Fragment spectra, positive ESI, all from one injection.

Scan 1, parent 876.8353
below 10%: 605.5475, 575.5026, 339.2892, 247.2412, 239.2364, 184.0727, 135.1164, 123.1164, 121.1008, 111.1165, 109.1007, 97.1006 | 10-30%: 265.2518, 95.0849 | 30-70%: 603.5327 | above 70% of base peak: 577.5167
Formula C56H106O5 ([M+NH4]+), rings plus double bonds: 4. No structure assigned. RT 72.8 min.
Peak formulas, by exact mass: 95.0849 C7H11+; 97.1006 C7H13+; 109.1007 C8H13+; 121.1008 C9H13+; 123.1164 C9H15+; 135.1164 C10H15+; 239.2364 C16H31O+; 247.2412 C18H31+; 265.2518 C18H33O+; 577.5167 C37H69O4+; 605.5475 C39H73O4+

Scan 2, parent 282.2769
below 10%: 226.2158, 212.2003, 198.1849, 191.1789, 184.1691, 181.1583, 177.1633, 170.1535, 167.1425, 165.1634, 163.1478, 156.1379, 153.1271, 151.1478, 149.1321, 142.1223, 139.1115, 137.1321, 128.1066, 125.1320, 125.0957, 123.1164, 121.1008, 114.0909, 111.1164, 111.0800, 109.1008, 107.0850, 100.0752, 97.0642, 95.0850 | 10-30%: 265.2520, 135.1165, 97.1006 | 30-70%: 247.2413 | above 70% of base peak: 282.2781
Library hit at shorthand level: FA 18:1 amide | C18H35NO | [M+H]+. Double-bond position and branching are not determined. Belongs to fatty acid amide. RT 72.9 min.
Peak formulas, by exact mass: 95.0850 C7H11+; 97.0642 C6H9O+; 97.1006 C7H13+; 100.0752 C5H10NO+; 107.0850 C8H11+; 109.1008 C8H13+; 111.0800 C7H11O+; 111.1164 C8H15+; 114.0909 C6H12NO+; 121.1008 C9H13+; 123.1164 C9H15+; 125.0957 C8H13O+; 125.1320 C9H17+; 128.1066 C7H14NO+; 135.1165 C10H15+; 137.1321 C10H17+; 139.1115 C9H15O+; 142.1223 C8H16NO+; 149.1321 C11H17+; 151.1478 C11H19+; 153.1271 C10H17O+; 156.1379 C9H18NO+; 165.1634 C12H21+; 167.1425 C11H19O+; 170.1535 C10H20NO+; 181.1583 C12H21O+; 184.1691 C11H22NO+; 198.1849 C12H24NO+; 212.2003 C13H26NO+; 226.2158 C14H28NO+; 247.2413 C18H31+; 265.2520 C18H33O+; 282.2781 C18H36NO+ precursor

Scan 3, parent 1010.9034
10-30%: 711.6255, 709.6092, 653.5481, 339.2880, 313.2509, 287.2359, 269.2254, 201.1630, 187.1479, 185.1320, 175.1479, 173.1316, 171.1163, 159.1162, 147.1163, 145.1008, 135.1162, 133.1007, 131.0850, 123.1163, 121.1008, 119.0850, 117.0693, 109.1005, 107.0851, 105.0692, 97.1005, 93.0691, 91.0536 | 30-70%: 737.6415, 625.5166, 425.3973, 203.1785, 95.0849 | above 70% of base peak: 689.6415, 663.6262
triacylglycerol; TG 62:5; C65H116O6; [M+NH4]+. RT 73.3 min.
Peak formulas, by exact mass: 91.0536 C7H7+; 93.0691 C7H9+; 95.0849 C7H11+; 97.1005 C7H13+; 105.0692 C8H9+; 107.0851 C8H11+; 109.1005 C8H13+; 117.0693 C9H9+; 119.0850 C9H11+; 121.1008 C9H13+; 123.1163 C9H15+; 131.0850 C10H11+; 133.1007 C10H13+; 135.1162 C10H15+; 145.1008 C11H13+; 147.1163 C11H15+; 159.1162 C12H15+; 171.1163 C13H15+; 173.1316 C13H17+; 175.1479 C13H19+; 185.1320 C14H17+; 187.1479 C14H19+; 201.1630 C15H21+; 203.1785 C15H23+; 269.2254 C20H29+; 287.2359 C20H31O+; 313.2509 C22H33O+; 339.2880 C21H39O3+; 425.3973 C27H53O3+; 625.5166 C41H69O4+; 653.5481 C43H73O4+; 663.6262 C43H83O4+; 689.6415 C45H85O4+; 709.6092 C47H81O4+; 711.6255 C47H83O4+; 737.6415 C49H85O4+

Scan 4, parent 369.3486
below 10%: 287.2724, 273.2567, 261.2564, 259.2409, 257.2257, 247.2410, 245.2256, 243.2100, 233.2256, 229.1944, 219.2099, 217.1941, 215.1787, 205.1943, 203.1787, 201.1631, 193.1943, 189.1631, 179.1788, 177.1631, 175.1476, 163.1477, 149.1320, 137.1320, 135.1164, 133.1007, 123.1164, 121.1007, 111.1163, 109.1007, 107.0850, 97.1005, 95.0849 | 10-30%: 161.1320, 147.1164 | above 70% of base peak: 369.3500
The ion is C27H45+. Likely class: Steroids and steroid derivatives. Confidence 1.00. RT 73.3 min.
Peak formulas, by exact mass: 95.0849 C7H11+; 97.1005 C7H13+; 107.0850 C8H11+; 109.1007 C8H13+; 111.1163 C8H15+; 121.1007 C9H13+; 123.1164 C9H15+; 133.1007 C10H13+; 135.1164 C10H15+; 137.1320 C10H17+; 147.1164 C11H15+; 149.1320 C11H17+; 161.1320 C12H17+; 163.1477 C12H19+; 175.1476 C13H19+; 177.1631 C13H21+; 179.1788 C13H23+; 189.1631 C14H21+; 193.1943 C14H25+; 201.1631 C15H21+; 203.1787 C15H23+; 205.1943 C15H25+; 215.1787 C16H23+; 217.1941 C16H25+; 219.2099 C16H27+; 229.1944 C17H25+; 233.2256 C17H29+; 243.2100 C18H27+; 245.2256 C18H29+; 247.2410 C18H31+; 257.2257 C19H29+; 259.2409 C19H31+; 261.2564 C19H33+; 273.2567 C20H33+; 287.2724 C21H35+; 369.3500 C27H45+ precursor

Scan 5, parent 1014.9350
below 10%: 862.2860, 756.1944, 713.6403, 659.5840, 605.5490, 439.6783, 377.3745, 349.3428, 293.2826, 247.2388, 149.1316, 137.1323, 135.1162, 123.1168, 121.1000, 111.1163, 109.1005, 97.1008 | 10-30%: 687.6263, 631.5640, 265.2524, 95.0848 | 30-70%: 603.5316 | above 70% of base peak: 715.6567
Lipid: TG 62:3 (C65H120O6, [M+NH4]+). Sum composition; the individual chains are not resolved. RT 73.7 min.
Peak formulas, by exact mass: 95.0848 C7H11+; 97.1008 C7H13+; 109.1005 C8H13+; 111.1163 C8H15+; 121.1000 C9H13+; 123.1168 C9H15+; 135.1162 C10H15+; 149.1316 C11H17+; 265.2524 C18H33O+; 603.5316 C39H71O4+; 605.5490 C39H73O4+; 631.5640 C41H75O4+; 687.6263 C45H83O4+; 713.6403 C47H85O4+; 715.6567 C47H87O4+

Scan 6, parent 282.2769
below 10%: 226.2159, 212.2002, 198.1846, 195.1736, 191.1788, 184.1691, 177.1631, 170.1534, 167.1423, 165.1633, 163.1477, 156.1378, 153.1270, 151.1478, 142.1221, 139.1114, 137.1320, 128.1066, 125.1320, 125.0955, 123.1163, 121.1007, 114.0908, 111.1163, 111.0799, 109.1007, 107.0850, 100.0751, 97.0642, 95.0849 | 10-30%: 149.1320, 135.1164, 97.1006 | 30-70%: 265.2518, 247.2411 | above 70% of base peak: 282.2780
Lipid FA 18:1 amide (C18H35NO, [M+H]+), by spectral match. Double-bond position and branching are not determined. (fatty acid amide). RT 74.0 min.
Peak formulas, by exact mass: 95.0849 C7H11+; 97.0642 C6H9O+; 97.1006 C7H13+; 100.0751 C5H10NO+; 107.0850 C8H11+; 109.1007 C8H13+; 111.0799 C7H11O+; 111.1163 C8H15+; 114.0908 C6H12NO+; 121.1007 C9H13+; 123.1163 C9H15+; 125.0955 C8H13O+; 125.1320 C9H17+; 128.1066 C7H14NO+; 135.1164 C10H15+; 137.1320 C10H17+; 139.1114 C9H15O+; 142.1221 C8H16NO+; 149.1320 C11H17+; 151.1478 C11H19+; 153.1270 C10H17O+; 156.1378 C9H18NO+; 165.1633 C12H21+; 167.1423 C11H19O+; 170.1534 C10H20NO+; 184.1691 C11H22NO+; 195.1736 C13H23O+; 198.1846 C12H24NO+; 212.2002 C13H26NO+; 226.2159 C14H28NO+; 247.2411 C18H31+; 265.2518 C18H33O+; 282.2780 C18H36NO+ precursor

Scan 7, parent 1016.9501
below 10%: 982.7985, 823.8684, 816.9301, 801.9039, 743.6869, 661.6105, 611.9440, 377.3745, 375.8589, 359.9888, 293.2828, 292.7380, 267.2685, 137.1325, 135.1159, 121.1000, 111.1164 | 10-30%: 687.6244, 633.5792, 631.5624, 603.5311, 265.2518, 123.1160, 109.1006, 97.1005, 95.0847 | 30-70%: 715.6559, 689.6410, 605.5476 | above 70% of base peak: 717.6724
Level 3: TG 62:2 | C65H122O6 | [M+NH4]+. RT 74.2 min.
Peak formulas, by exact mass: 95.0847 C7H11+; 97.1005 C7H13+; 109.1006 C8H13+; 111.1164 C8H15+; 121.1000 C9H13+; 123.1160 C9H15+; 135.1159 C10H15+; 137.1325 C10H17+; 265.2518 C18H33O+; 293.2828 C20H37O+; 603.5311 C39H71O4+; 605.5476 C39H73O4+; 631.5624 C41H75O4+; 633.5792 C41H77O4+; 661.6105 C43H81O4+; 687.6244 C45H83O4+; 689.6410 C45H85O4+; 715.6559 C47H87O4+; 717.6724 C47H89O4+; 743.6869 C49H91O4+

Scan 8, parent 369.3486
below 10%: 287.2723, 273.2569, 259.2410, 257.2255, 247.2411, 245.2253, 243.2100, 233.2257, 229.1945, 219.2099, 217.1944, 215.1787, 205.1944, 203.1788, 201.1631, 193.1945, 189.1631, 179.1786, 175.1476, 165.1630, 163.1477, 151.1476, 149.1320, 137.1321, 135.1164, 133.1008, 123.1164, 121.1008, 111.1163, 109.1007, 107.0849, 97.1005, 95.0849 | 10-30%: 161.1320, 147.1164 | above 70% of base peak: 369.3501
The ion is C27H45+. Likely class: Steroids and steroid derivatives. Confidence 1.00. RT 74.3 min.
Peak formulas, by exact mass: 95.0849 C7H11+; 97.1005 C7H13+; 107.0849 C8H11+; 109.1007 C8H13+; 111.1163 C8H15+; 121.1008 C9H13+; 123.1164 C9H15+; 133.1008 C10H13+; 135.1164 C10H15+; 137.1321 C10H17+; 147.1164 C11H15+; 149.1320 C11H17+; 151.1476 C11H19+; 161.1320 C12H17+; 163.1477 C12H19+; 165.1630 C12H21+; 175.1476 C13H19+; 179.1786 C13H23+; 189.1631 C14H21+; 193.1945 C14H25+; 201.1631 C15H21+; 203.1788 C15H23+; 205.1944 C15H25+; 215.1787 C16H23+; 217.1944 C16H25+; 219.2099 C16H27+; 229.1945 C17H25+; 233.2257 C17H29+; 243.2100 C18H27+; 245.2253 C18H29+; 247.2411 C18H31+; 257.2255 C19H29+; 259.2410 C19H31+; 273.2569 C20H33+; 287.2723 C21H35+; 369.3501 C27H45+ precursor

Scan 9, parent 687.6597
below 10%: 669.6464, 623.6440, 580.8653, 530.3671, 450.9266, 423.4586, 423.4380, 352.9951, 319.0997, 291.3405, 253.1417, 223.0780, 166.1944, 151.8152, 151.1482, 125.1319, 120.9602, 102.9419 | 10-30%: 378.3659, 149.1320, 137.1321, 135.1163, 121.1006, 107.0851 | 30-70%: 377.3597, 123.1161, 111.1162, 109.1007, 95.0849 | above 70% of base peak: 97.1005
C46H87O3+ fits the precursor and fragments; [M+H]+ of C46H86O3. Structure not assigned. RT 74.6 min.
Peak formulas, by exact mass: 95.0849 C7H11+; 97.1005 C7H13+; 107.0851 C8H11+; 109.1007 C8H13+; 111.1162 C8H15+; 121.1006 C9H13+; 123.1161 C9H15+; 125.1319 C9H17+; 135.1163 C10H15+; 137.1321 C10H17+; 149.1320 C11H17+; 151.1482 C11H19+

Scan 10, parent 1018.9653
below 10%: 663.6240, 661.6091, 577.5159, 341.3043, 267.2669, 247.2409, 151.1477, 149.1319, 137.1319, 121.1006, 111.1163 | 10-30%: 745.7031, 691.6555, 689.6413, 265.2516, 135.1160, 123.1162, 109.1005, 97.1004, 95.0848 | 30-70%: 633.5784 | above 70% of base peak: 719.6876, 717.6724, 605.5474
[M+NH4]+ of TG 62:1, C65H124O6 (rule-based lipid annotation). RT 74.9 min.
Peak formulas, by exact mass: 95.0848 C7H11+; 97.1004 C7H13+; 109.1005 C8H13+; 111.1163 C8H15+; 121.1006 C9H13+; 123.1162 C9H15+; 135.1160 C10H15+; 137.1319 C10H17+; 149.1319 C11H17+; 151.1477 C11H19+; 247.2409 C18H31+; 265.2516 C18H33O+; 267.2669 C18H35O+; 577.5159 C37H69O4+; 605.5474 C39H73O4+; 633.5784 C41H77O4+; 661.6091 C43H81O4+; 663.6240 C43H83O4+; 689.6413 C45H85O4+; 691.6555 C45H87O4+; 717.6724 C47H89O4+; 719.6876 C47H91O4+; 745.7031 C49H93O4+

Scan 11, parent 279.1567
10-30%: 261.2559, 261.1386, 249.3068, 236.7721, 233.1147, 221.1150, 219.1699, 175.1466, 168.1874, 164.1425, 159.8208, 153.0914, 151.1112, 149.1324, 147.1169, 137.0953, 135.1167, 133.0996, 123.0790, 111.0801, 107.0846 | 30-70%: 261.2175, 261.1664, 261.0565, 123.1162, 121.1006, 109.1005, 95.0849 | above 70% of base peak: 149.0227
The ion is C16H23O4+. Likely class: Benzene and substituted derivatives. Confidence 0.97. RT 77.0 min.
Chance of each structure for C16H22O4 [M+H]+: 7% Dibutyl phthalate, CCCCOC(=O)c1ccccc1C(=O)OCCCC; 3% Octyl hydrogen phthalate, CCCCCCCCOC(=O)c1ccccc1C(=O)O; 90% none of these
Peak formulas, by exact mass: 95.0849 C7H11+; 107.0846 C8H11+; 109.1005 C8H13+; 111.0801 C7H11O+; 121.1006 C9H13+; 123.1162 C9H15+; 135.1167 C10H15+; 137.0953 C9H13O+; 147.1169 C11H15+; 149.0227 C8H5O3+; 149.1324 C11H17+; 151.1112 C10H15O+; 153.0914 C9H13O2+; 175.1466 C13H19+

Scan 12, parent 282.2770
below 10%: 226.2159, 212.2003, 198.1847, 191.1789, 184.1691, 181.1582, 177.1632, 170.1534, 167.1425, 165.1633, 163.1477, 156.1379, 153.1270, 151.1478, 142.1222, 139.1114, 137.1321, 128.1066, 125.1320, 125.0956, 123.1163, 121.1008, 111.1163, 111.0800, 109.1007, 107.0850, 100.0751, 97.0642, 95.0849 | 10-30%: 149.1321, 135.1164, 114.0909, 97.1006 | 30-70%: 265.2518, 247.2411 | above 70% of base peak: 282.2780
FA 18:1 amide, C18H35NO, [M+H]+ (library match). Class: fatty acid amide. RT 77.0 min.
Peak formulas, by exact mass: 95.0849 C7H11+; 97.0642 C6H9O+; 97.1006 C7H13+; 100.0751 C5H10NO+; 107.0850 C8H11+; 109.1007 C8H13+; 111.0800 C7H11O+; 111.1163 C8H15+; 114.0909 C6H12NO+; 121.1008 C9H13+; 123.1163 C9H15+; 125.0956 C8H13O+; 125.1320 C9H17+; 128.1066 C7H14NO+; 135.1164 C10H15+; 137.1321 C10H17+; 139.1114 C9H15O+; 142.1222 C8H16NO+; 149.1321 C11H17+; 151.1478 C11H19+; 153.1270 C10H17O+; 156.1379 C9H18NO+; 165.1633 C12H21+; 167.1425 C11H19O+; 170.1534 C10H20NO+; 181.1582 C12H21O+; 184.1691 C11H22NO+; 198.1847 C12H24NO+; 212.2003 C13H26NO+; 226.2159 C14H28NO+; 247.2411 C18H31+; 265.2518 C18H33O+; 282.2780 C18H36NO+ precursor

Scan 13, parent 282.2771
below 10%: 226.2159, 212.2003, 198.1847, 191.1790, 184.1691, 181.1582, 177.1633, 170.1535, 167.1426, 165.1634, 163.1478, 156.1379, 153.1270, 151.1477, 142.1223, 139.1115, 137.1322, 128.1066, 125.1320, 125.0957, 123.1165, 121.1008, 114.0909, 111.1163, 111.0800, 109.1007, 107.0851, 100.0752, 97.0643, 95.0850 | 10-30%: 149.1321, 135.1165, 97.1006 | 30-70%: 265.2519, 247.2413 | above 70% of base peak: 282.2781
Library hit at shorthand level: FA 18:1 amide | C18H35NO | [M+H]+. Double-bond position and branching are not determined. Class: fatty acid amide. RT 78.1 min.
Peak formulas, by exact mass: 95.0850 C7H11+; 97.0643 C6H9O+; 97.1006 C7H13+; 100.0752 C5H10NO+; 107.0851 C8H11+; 109.1007 C8H13+; 111.0800 C7H11O+; 111.1163 C8H15+; 114.0909 C6H12NO+; 121.1008 C9H13+; 123.1165 C9H15+; 125.0957 C8H13O+; 125.1320 C9H17+; 128.1066 C7H14NO+; 135.1165 C10H15+; 137.1322 C10H17+; 139.1115 C9H15O+; 142.1223 C8H16NO+; 149.1321 C11H17+; 151.1477 C11H19+; 153.1270 C10H17O+; 156.1379 C9H18NO+; 165.1634 C12H21+; 167.1426 C11H19O+; 170.1535 C10H20NO+; 181.1582 C12H21O+; 184.1691 C11H22NO+; 198.1847 C12H24NO+; 212.2003 C13H26NO+; 226.2159 C14H28NO+; 247.2413 C18H31+; 265.2519 C18H33O+; 282.2781 C18H36NO+ precursor

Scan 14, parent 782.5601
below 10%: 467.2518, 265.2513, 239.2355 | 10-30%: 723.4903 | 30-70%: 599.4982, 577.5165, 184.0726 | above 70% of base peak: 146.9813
Lipid PC 34:1 (C42H82NO8P, [M+Na]+); chains and positions are not fixed. Confidence 0.97. RT 78.9 min.
Peak formulas, by exact mass: 146.9813 C2H5NaO4P+; 467.2518 C23H41NaO6P+; 599.4982 C37H68NaO4+; 723.4903 C39H73NaO8P+

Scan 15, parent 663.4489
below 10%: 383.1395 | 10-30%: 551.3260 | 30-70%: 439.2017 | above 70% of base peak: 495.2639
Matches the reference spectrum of Tris(2,4-di-tert-butylphenyl)phosphate. Formula C42H63O4P, ion [M+H]+, structure CC(C)(C)c1ccc(OP(=O)(Oc2ccc(C(C)(C)C)cc2C(C)(C)C)Oc2ccc(C(C)(C)C)cc2C(C)(C)C)c(C(C)(C)C)c1. (Organic phosphoric acids and derivatives). RT 79.1 min.
Peak formulas, by exact mass: 383.1395 C22H24O4P+; 439.2017 C26H32O4P+; 495.2639 C30H40O4P+; 551.3260 C34H48O4P+

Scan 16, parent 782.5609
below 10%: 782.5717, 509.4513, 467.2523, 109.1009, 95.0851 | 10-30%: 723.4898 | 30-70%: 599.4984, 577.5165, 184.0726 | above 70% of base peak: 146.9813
Lipid PC 34:1 (C42H82NO8P, [M+Na]+); chains and positions are not fixed. Confidence 0.97. RT 80.0 min.
Peak formulas, by exact mass: 146.9813 C2H5NaO4P+; 467.2523 C23H41NaO6P+; 599.4984 C37H68NaO4+; 723.4898 C39H73NaO8P+; 782.5717 C42H82NNaO8P+ precursor

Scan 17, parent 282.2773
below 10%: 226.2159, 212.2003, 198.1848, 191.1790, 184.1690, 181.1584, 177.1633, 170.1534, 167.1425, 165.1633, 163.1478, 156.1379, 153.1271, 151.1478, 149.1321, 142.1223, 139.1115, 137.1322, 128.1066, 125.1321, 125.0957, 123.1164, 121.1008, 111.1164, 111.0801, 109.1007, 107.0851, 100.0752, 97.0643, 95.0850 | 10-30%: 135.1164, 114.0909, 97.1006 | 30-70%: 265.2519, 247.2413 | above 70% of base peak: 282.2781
FA 18:1 amide, C18H35NO, [M+H]+ (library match). The chain is known only by its carbons and double bonds. Class: fatty acid amide. RT 80.2 min.
Peak formulas, by exact mass: 95.0850 C7H11+; 97.0643 C6H9O+; 97.1006 C7H13+; 100.0752 C5H10NO+; 107.0851 C8H11+; 109.1007 C8H13+; 111.0801 C7H11O+; 111.1164 C8H15+; 114.0909 C6H12NO+; 121.1008 C9H13+; 123.1164 C9H15+; 125.0957 C8H13O+; 125.1321 C9H17+; 128.1066 C7H14NO+; 135.1164 C10H15+; 137.1322 C10H17+; 139.1115 C9H15O+; 142.1223 C8H16NO+; 149.1321 C11H17+; 151.1478 C11H19+; 153.1271 C10H17O+; 156.1379 C9H18NO+; 165.1633 C12H21+; 167.1425 C11H19O+; 170.1534 C10H20NO+; 181.1584 C12H21O+; 184.1690 C11H22NO+; 198.1848 C12H24NO+; 212.2003 C13H26NO+; 226.2159 C14H28NO+; 247.2413 C18H31+; 265.2519 C18H33O+; 282.2781 C18H36NO+ precursor

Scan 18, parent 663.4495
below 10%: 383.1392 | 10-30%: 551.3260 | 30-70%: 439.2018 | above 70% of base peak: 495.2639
[M+H]+, C42H63O4P, CC(C)(C)c1ccc(OP(=O)(Oc2ccc(C(C)(C)C)cc2C(C)(C)C)Oc2ccc(C(C)(C)C)cc2C(C)(C)C)c(C(C)(C)C)c1, Tris(2,4-di-tert-butylphenyl)phosphate [level 2]. Compound class: Organic phosphoric acids and derivatives. RT 80.3 min.
Peak formulas, by exact mass: 383.1392 C22H24O4P+; 439.2018 C26H32O4P+; 495.2639 C30H40O4P+; 551.3260 C34H48O4P+

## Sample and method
Source: Homo sapiens
Acquired on: LTQ Orbitrap Velos
Preparation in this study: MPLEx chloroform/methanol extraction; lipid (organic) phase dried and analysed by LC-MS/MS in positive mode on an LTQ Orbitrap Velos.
Run details: material: Calu-3 2B4 cells; time: 7 hours; method: lipidomics, positive mode; treatment: mock infection
Title: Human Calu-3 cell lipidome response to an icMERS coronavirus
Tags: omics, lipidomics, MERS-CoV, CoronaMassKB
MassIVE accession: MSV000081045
